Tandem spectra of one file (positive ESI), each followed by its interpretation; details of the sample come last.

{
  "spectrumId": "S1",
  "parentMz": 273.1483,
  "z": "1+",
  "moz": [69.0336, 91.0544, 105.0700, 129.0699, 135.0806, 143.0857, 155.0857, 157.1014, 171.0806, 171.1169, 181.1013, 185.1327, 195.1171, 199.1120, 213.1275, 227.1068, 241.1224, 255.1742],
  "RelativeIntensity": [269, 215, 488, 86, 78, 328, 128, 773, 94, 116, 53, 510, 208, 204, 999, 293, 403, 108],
  "assignment": ["C4H5O+", "C7H7+", "C8H9+", "C10H9+", "C9H11O+", "C11H11+", "C12H11+", "C12H13+", "C12H11O+", "C13H15+", "C14H13+ (C3H8O3 lost)", "C14H17+ (C3H4O3 lost)", "C15H15+ (C2H6O3 lost)", "C14H15O+ (C3H6O2 lost)", "C15H17O+ (C2H4O2 lost)", "C15H15O2+ (C2H6O lost)", "C16H17O2+ (CH4O lost)", ""]
}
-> The ion is C17H21O3+. Retention 1142 s.

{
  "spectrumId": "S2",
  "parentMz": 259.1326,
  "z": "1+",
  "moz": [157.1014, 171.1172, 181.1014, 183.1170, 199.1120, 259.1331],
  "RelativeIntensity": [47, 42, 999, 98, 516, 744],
  "assignment": ["C12H13+", "C13H15+ (C3H4O3 lost)", "C14H13+ (C2H6O3 lost)", "C14H15+ (C2H4O3 lost)", "C14H15O+ (C2H4O2 lost)", "C16H19O3+ (precursor)"]
}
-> The ion is C16H19O3+. Retention 1118 s.

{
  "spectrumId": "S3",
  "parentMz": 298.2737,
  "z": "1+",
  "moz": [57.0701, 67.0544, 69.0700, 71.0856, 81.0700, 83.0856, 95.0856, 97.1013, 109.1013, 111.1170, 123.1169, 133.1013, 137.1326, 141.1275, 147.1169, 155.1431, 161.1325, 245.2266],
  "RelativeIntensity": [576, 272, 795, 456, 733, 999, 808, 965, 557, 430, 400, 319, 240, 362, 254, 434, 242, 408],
  "assignment": ["C4H9+", "C5H7+", "C5H9+", "C5H11+", "C6H9+", "C6H11+", "C7H11+", "C7H13+", "C8H13+", "C8H15+", "C9H15+", "C10H13+", "C10H17+", "C9H17O+", "C11H15+", "C10H19O+", "C12H17+", "C18H29+ (2 H2O + NH3 lost)"]
}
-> The ion is C18H36NO2+. Retention 1120 s.

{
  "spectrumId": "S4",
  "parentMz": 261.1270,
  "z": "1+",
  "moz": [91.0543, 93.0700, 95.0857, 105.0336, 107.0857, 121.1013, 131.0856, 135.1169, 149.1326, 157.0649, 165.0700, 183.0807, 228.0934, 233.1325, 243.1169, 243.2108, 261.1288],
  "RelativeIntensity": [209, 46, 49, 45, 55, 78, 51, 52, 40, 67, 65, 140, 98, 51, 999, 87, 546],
  "assignment": ["C7H7+", "C7H9+", "C7H11+", "C7H5O+", "C8H11+", "", "C10H11+", "", "", "C11H9O+", "C13H9+ (C6H8O lost)", "C13H11O+ (C6H6 lost)", "", "C18H17+ (CO lost)", "C19H15+ (H2O lost)", "", "C19H17O+ (precursor)"]
}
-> The ion is C19H17O+. Retention 1107 s.

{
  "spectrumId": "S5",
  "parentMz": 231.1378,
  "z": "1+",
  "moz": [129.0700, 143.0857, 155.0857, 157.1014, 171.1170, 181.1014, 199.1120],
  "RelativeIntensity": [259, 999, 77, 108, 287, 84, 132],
  "assignment": ["C10H9+", "C11H11+ (C4H8O2 lost)", "C12H11+ (C3H8O2 lost)", "C12H13+ (C3H6O2 lost)", "C13H15+ (C2H4O2 lost)", "C14H13+ (CH6O2 lost)", "C14H15O+ (CH4O lost)"]
}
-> The ion is C15H19O2+. Retention 1125 s.

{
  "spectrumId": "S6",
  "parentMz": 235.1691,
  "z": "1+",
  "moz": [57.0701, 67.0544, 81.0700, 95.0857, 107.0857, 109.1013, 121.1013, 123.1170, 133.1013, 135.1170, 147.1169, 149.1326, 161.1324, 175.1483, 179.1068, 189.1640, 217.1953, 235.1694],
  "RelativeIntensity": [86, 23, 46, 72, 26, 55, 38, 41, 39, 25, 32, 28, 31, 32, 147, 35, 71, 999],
  "assignment": ["C4H9+", "C5H7+", "C6H9+", "C7H11+", "C8H11+", "C8H13+", "C9H13+", "C9H15+", "C10H13+", "C10H15+", "C11H15+ (C4H8O2 lost)", "C11H17+ (C4H6O2 lost)", "C12H17+ (C3H6O2 lost)", "C13H19+ (C2H4O2 lost)", "C11H15O2+ (C4H8 lost)", "C14H21+ (CH2O2 lost)", "", "C15H23O2+ (precursor)"]
}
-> Likely formula C15H22O2 ([M+H]+, ion C15H23O2+). Retention 1128 s.
Ranked candidates for C15H22O2 [M+H]+: 3,5-Ditert-butyl-4-hydroxybenzaldehyde, CC(C)(C)c1cc(C=O)cc(C(C)(C)C)c1O 0.22 | 3,5-Di-tert-butylsalicylaldehyde, CC(C)(C)c1cc(C=O)c(O)c(C(C)(C)C)c1 0.13 | 3,5-Di-tert-butylbenzoic acid, CC(C)(C)c1cc(C(=O)O)cc(C(C)(C)C)c1 0.04 | something else 0.61

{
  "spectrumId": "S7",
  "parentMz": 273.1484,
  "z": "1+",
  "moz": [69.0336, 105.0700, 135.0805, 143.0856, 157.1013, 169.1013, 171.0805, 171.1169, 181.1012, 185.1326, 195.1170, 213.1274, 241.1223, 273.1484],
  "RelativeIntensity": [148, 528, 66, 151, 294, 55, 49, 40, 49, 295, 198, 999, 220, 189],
  "assignment": ["C4H5O+", "C8H9+", "C9H11O+", "C11H11+", "C12H13+", "C13H13+", "C12H11O+", "C13H15+", "C14H13+ (C3H8O3 lost)", "C14H17+ (C3H4O3 lost)", "C15H15+ (C2H6O3 lost)", "C15H17O+ (C2H4O2 lost)", "C16H17O2+ (CH4O lost)", "C17H21O3+ (precursor)"]
}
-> The ion is C17H21O3+. Retention 1120 s.

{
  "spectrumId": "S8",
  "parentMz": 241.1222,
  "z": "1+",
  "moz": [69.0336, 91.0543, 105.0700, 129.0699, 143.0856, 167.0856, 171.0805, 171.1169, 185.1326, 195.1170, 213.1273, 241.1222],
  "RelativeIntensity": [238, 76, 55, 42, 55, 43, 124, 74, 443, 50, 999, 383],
  "assignment": ["C4H5O+", "C7H7+", "C8H9+", "C10H9+", "C11H11+ (C5H6O2 lost)", "C13H11+ (C3H6O2 lost)", "C12H11O+ (C4H6O lost)", "C13H15+ (C3H2O2 lost)", "C14H17+ (C2O2 lost)", "C15H15+ (CH2O2 lost)", "C15H17O+ (CO lost)", "C16H17O2+ (precursor)"]
}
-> The ion is C16H17O2+. Retention 1133 s.

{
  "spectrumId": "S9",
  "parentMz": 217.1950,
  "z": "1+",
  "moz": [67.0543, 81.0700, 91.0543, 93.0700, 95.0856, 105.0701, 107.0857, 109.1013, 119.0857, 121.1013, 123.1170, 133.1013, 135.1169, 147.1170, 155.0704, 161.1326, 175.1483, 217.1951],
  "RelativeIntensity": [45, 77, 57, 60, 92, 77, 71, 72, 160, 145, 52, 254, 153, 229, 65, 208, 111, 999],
  "assignment": ["C5H7+", "C6H9+", "C7H7+", "C7H9+", "C7H11+", "C8H9+", "C8H11+", "C8H13+", "C9H11+ (C7H14 lost)", "C9H13+ (C7H12 lost)", "C9H15+ (C7H10 lost)", "C10H13+ (C6H12 lost)", "C10H15+ (C6H10 lost)", "C11H15+ (C5H10 lost)", "", "C12H17+ (C4H8 lost)", "C13H19+ (C3H6 lost)", "C16H25+ (precursor)"]
}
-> The ion is C16H25+. Retention 1103 s.

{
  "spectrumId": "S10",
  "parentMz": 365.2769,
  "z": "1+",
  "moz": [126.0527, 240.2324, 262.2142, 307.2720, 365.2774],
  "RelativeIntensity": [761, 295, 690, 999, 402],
  "assignment": ["C4H9NNaO2+", "C15H30NO+", "C15H29NNaO+", "C17H36N2NaO+ (C2H2O2 lost)", "C19H38N2NaO3+ (precursor)"]
}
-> Lauramidopropyl betaine, CCCCCCCCCCCC(=O)NCCC[N+](C)(C)CC(=O)[O-] or a close isomer (C19H38N2O3, [M+Na]+). Likely class: Carboxylic acids and derivatives. Retention 1137 s.
Ranked candidates for C19H38N2O3 [M+Na]+: Lauramidopropyl betaine, CCCCCCCCCCCC(=O)NCCC[N+](C)(C)CC(=O)[O-] 0.94 | something else 0.06

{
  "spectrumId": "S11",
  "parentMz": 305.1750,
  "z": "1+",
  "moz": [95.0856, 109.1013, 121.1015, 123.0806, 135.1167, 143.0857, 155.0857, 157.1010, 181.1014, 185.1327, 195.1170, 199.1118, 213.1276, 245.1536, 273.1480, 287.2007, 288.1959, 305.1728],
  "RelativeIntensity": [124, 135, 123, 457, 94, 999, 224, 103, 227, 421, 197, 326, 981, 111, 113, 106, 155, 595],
  "assignment": ["C7H11+", "C8H13+", "C9H13+", "C8H11O+", "C10H15+", "C11H11+", "C12H11+", "C12H13+", "", "C14H17+", "C15H15+", "C14H15O+", "C15H17O+ (C3H8O3 lost)", "C16H21O2+ (C2H4O2 lost)", "C17H21O3+ (CH4O lost)", "", "", "C18H25O4+ (precursor)"]
}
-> The ion is C18H25O4+. Retention 1114 s.

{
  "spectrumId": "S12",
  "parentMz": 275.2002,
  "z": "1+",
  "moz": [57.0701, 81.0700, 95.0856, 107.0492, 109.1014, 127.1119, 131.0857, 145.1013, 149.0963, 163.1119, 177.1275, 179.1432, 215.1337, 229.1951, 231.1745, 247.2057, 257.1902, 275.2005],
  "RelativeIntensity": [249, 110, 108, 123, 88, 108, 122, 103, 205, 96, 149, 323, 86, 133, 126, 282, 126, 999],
  "assignment": ["C4H9+", "C6H9+", "C7H11+", "C7H7O+", "C8H13+", "C8H15O+", "C10H11+", "C11H13+", "C10H13O+", "C11H15O+", "C12H17O+ (C6H10O lost)", "C12H19O+ (C6H8O lost)", "", "C17H25+ (CH2O2 lost)", "C16H23O+ (C2H4O lost)", "C17H27O+ (CO lost)", "C18H25O+ (H2O lost)", "C18H27O2+ (precursor)"]
}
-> The ion is C18H27O2+. Retention 1115 s.

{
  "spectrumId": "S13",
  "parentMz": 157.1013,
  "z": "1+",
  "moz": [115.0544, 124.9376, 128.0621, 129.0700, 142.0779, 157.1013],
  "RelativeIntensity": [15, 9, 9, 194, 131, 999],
  "assignment": ["C9H7+ (C3H6 lost)", "", "", "C10H9+ (C2H4 lost)", "C11H10+•", "C12H13+ (precursor)"]
}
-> The ion is C12H13+. Retention 1134 s.

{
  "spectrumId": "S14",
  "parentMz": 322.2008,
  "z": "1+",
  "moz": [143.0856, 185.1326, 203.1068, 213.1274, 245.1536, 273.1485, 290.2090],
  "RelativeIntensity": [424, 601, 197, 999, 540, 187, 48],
  "assignment": ["C11H11+", "C14H17+", "C13H15O2+", "C15H17O+", "C16H21O2+ (C2H7NO2 lost)", "C17H21O3+ (CH7NO lost)", ""]
}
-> Likely formula C18H24O4 ([M+NH4]+, ion C18H28NO4+). Retention 1108 s.

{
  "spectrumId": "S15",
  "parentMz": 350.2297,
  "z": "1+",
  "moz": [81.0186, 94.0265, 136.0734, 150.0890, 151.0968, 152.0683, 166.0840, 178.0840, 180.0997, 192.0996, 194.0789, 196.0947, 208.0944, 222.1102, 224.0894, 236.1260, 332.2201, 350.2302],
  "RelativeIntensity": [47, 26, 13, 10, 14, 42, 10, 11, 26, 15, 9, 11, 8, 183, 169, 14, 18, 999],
  "assignment": ["CH5O4+", "C3H5NNaO+", "C6H11NNaO+", "C7H13NNaO+", "C6H15O4+", "C6H11NNaO2+", "C7H13NNaO2+", "C8H13NNaO2+", "C8H15NNaO2+", "C9H15NNaO2+", "C8H13NNaO3+", "C8H15NNaO3+", "C9H15NNaO3+", "C10H17NNaO3+", "C9H15NNaO4+", "C11H19NNaO3+", "C18H31NNaO3+ (H2O lost)", "C18H33NNaO4+ (precursor)"]
}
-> Likely formula C18H33NO4 ([M+Na]+, ion C18H33NNaO4+). Retention 1105 s.
Ranked candidates for C18H33NO4 [M+Na]+: 9-nitrooctadecenoic acid, CCCCCCCCC=C(CCCCCCCC(=O)O)[N+](=O)[O-] 0.07 | N,18-dihydroxy-18-oxooctadeca-6,9-dien-9-amine oxide, CCCCCC=CCC(=CCCCCCCCC(=O)O)[NH+]([O-])O 0.03 | something else 0.90

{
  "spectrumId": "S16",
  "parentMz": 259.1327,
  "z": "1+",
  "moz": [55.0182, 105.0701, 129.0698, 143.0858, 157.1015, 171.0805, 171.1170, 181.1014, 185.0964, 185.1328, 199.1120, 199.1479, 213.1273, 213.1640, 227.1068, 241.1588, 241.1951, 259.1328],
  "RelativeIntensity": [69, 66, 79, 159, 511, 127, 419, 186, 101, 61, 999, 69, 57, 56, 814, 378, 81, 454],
  "assignment": ["C3H3O+", "C8H9+", "C10H9+", "C11H11+", "C12H13+", "C12H11O+ (C4H8O2 lost)", "C13H15+ (C3H4O3 lost)", "C14H13+ (C2H6O3 lost)", "C13H13O+ (C3H6O2 lost)", "C14H17+ (C2H2O3 lost)", "C14H15O+ (C2H4O2 lost)", "", "C15H17O+ (CH2O2 lost)", "", "C15H15O2+ (CH4O lost)", "", "", "C16H19O3+ (precursor)"]
}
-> The ion is C16H19O3+. Retention 1140 s.

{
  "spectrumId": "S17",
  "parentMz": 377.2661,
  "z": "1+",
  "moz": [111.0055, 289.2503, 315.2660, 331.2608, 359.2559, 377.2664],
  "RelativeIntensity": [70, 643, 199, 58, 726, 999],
  "assignment": ["C3H4NaO3+", "C18H34NaO+ (C3H4O3 lost)", "C20H36NaO+ (CH2O3 lost)", "C20H36NaO2+ (CH2O2 lost)", "C21H36NaO3+ (H2O lost)", "C21H38NaO4+ (precursor)"]
}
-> Likely formula C21H38O4 ([M+Na]+, ion C21H38NaO4+). Retention 1140 s.
Ranked candidates for C21H38O4 [M+Na]+: Rioprostil, CCCCC(C)(O)CC=CC1C(O)CC(=O)C1CCCCCCCO 0.12 | CCCCC(CC)CC(C)=CC1(CC)CC(CC)C(CC(=O)O)OO1 0.06 | something else 0.82

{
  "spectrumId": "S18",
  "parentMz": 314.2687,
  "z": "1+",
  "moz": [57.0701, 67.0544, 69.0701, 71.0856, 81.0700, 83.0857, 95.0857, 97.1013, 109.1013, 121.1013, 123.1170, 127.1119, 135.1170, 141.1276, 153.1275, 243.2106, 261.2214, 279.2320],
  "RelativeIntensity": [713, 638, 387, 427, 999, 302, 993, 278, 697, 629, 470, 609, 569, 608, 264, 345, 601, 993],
  "assignment": ["C4H9+", "C5H7+", "C5H9+", "C5H11+", "C6H9+", "C6H11+", "C7H11+", "C7H13+", "C8H13+", "C9H13+", "C9H15+", "C8H15O+", "C10H15+", "C9H17O+", "C10H17O+", "C18H27+ (H9NO3 lost)", "C18H29O+ (2 H2O + NH3 lost)", "C18H31O2+ (H2O + NH3 lost)"]
}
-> The ion is C18H36NO3+. Retention 1116 s.

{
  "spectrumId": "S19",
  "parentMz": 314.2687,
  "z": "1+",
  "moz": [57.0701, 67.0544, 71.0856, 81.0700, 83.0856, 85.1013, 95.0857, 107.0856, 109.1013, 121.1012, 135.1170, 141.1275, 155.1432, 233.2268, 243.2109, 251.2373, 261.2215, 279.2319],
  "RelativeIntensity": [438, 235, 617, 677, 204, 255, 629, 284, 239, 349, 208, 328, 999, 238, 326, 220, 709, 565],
  "assignment": ["C4H9+", "C5H7+", "C5H11+", "C6H9+", "C6H11+", "C6H13+", "C7H11+", "C8H11+", "C8H13+", "C9H13+", "C10H15+", "C9H17O+", "C10H19O+", "C17H29+ (CH7NO3 lost)", "C18H27+ (H9NO3 lost)", "C17H31O+ (CH5NO2 lost)", "C18H29O+ (2 H2O + NH3 lost)", "C18H31O2+ (H2O + NH3 lost)"]
}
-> The ion is C18H36NO3+. Retention 1137 s.

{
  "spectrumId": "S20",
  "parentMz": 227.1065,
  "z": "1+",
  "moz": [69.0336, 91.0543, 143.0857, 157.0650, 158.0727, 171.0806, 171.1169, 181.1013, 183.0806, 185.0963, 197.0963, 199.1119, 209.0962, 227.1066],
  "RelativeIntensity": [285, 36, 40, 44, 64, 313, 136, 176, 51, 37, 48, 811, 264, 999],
  "assignment": ["C4H5O+", "C7H7+", "C11H11+ (C4H4O2 lost)", "C11H9O+ (C4H6O lost)", "", "C12H11O+ (C3H4O lost)", "C13H15+ (C2O2 lost)", "C14H13+ (CH2O2 lost)", "C13H11O+ (C2H4O lost)", "C13H13O+ (C2H2O lost)", "C14H13O+ (CH2O lost)", "C14H15O+ (CO lost)", "C15H13O+ (H2O lost)", "C15H15O2+ (precursor)"]
}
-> The ion is C15H15O2+. Retention 1125 s.

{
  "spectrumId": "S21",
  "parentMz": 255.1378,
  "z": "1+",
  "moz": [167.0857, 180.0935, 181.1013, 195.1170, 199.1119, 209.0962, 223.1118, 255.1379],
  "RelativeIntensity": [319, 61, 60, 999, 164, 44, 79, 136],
  "assignment": ["C13H11+ (C4H8O2 lost)", "", "C14H13+ (C3H6O2 lost)", "C15H15+ (C2H4O2 lost)", "C14H15O+ (C3H4O lost)", "C15H13O+ (C2H6O lost)", "C16H15O+ (CH4O lost)", "C17H19O2+ (precursor)"]
}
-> The ion is C17H19O2+. Retention 1123 s.

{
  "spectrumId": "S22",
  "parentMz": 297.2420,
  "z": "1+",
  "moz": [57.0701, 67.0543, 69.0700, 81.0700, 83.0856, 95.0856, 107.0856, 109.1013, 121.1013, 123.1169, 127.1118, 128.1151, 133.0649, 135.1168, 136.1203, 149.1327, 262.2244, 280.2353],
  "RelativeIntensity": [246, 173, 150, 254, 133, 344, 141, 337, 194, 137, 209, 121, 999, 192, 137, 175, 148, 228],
  "assignment": ["C4H9+", "C5H7+", "C5H9+", "C6H9+", "C6H11+", "C7H11+", "C8H11+", "C8H13+", "C9H13+", "C9H15+", "C8H15O+", "", "C9H9O+", "C10H15+", "", "C11H17+", "", ""]
}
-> The ion is C18H33O3+. Retention 1100 s.

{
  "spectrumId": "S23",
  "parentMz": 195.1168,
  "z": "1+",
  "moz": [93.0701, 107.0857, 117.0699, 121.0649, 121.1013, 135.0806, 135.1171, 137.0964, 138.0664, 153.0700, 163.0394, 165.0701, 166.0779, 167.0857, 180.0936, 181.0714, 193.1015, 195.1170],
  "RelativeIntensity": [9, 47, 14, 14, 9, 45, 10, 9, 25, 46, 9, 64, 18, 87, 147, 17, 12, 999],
  "assignment": ["C7H9+", "C8H11+ (C7H4 lost)", "C9H9+ (C6H6 lost)", "", "", "", "", "", "", "C12H9+ (C3H6 lost)", "", "C13H9+ (C2H6 lost)", "C13H10+•", "C13H11+ (C2H4 lost)", "C14H12+•", "", "", "C15H15+ (precursor)"]
}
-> The ion is C15H15+. Retention 1128 s.

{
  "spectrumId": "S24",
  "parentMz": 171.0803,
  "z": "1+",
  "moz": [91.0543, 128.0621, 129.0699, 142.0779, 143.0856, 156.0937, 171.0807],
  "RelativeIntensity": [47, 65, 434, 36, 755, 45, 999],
  "assignment": ["C7H7+ (C5H4O lost)", "", "C10H9+ (C2H2O lost)", "", "C11H11+ (CO lost)", "", "C12H11O+ (precursor)"]
}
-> The ion is C12H11O+. Retention 1122 s.

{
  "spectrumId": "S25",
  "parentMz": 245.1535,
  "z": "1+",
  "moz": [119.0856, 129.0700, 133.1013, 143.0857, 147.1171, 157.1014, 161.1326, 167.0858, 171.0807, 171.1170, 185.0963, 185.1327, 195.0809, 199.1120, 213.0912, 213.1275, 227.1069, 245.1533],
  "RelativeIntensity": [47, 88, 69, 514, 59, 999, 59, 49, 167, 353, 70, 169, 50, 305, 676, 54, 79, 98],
  "assignment": ["C9H11+", "C10H9+", "C10H13+", "C11H11+", "C11H15+ (C5H6O2 lost)", "C12H13+ (C4H8O2 lost)", "C12H17+ (C4H4O2 lost)", "C13H11+ (C3H10O2 lost)", "C12H11O+ (C4H10O lost)", "C13H15+ (C3H6O2 lost)", "C13H13O+ (C3H8O lost)", "C14H17+ (C2H4O2 lost)", "", "C14H15O+ (C2H6O lost)", "", "C15H17O+ (CH4O lost)", "", "C16H21O2+ (precursor)"]
}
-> The ion is C16H21O2+. Retention 1132 s.

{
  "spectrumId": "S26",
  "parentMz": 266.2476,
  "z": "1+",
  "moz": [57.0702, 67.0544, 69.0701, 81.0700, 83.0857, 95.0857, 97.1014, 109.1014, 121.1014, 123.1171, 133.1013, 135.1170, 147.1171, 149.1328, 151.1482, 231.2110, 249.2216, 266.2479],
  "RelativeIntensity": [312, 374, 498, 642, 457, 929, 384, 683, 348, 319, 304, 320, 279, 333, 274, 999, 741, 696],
  "assignment": ["C4H9+", "C5H7+", "C5H9+", "C6H9+", "C6H11+", "C7H11+", "C7H13+", "C8H13+", "C9H13+", "C9H15+", "C10H13+", "C10H15+", "", "C11H17+", "C11H19+", "C17H27+ (H2O + NH3 lost)", "C17H29O+ (NH3 lost)", "C17H32NO+ (precursor)"]
}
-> The ion is C17H32NO+. Retention 1140 s.

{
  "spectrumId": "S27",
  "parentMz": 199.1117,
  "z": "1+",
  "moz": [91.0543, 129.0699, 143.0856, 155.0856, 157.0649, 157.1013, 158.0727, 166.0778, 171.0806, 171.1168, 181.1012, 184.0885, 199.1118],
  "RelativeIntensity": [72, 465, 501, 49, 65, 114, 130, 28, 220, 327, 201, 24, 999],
  "assignment": ["C7H7+", "C10H9+ (C4H6O lost)", "C11H11+ (C3H4O lost)", "C12H11+ (C2H4O lost)", "C11H9O+ (C3H6 lost)", "C12H13+ (C2H2O lost)", "C11H10O+•", "", "C12H11O+ (C2H4 lost)", "C13H15+ (CO lost)", "C14H13+ (H2O lost)", "", "C14H15O+ (precursor)"]
}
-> The ion is C14H15O+. Retention 1125 s.

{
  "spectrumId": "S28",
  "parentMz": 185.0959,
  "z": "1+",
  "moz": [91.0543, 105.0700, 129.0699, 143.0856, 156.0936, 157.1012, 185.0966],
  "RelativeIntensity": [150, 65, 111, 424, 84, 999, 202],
  "assignment": ["C7H7+ (C6H6O lost)", "C8H9+ (C5H4O lost)", "C10H9+ (C3H4O lost)", "C11H11+ (C2H2O lost)", "", "C12H13+ (CO lost)", "C13H13O+ (precursor)"]
}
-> The ion is C13H13O+. Retention 1128 s.

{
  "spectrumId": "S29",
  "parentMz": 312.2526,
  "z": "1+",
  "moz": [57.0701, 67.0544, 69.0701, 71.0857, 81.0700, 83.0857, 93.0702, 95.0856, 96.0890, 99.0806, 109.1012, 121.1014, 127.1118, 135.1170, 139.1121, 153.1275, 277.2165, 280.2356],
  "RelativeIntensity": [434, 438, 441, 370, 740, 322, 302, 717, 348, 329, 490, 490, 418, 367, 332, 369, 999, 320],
  "assignment": ["C4H9+", "C5H7+", "C5H9+", "C5H11+", "C6H9+", "C6H11+", "C7H9+", "C7H11+", "", "C6H11O+", "C8H13+", "C9H13+", "C8H15O+", "C10H15+", "C9H15O+", "C10H17O+", "C18H29O2+ (H2O + NH3 lost)", ""]
}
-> The ion is C18H34NO3+. Retention 1121 s.

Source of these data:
Mass spectrometer: Q Exactive HF
Study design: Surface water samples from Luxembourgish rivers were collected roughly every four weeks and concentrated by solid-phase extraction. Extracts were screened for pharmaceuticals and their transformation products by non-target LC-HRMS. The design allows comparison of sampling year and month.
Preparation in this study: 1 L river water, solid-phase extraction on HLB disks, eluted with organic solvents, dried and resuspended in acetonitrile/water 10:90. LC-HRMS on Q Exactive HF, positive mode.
Setting: river, Luxembourg monitoring
Extract: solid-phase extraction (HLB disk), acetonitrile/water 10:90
Material: river surface water
Method: LC-HRMS Q Exactive HF, positive mode
Project: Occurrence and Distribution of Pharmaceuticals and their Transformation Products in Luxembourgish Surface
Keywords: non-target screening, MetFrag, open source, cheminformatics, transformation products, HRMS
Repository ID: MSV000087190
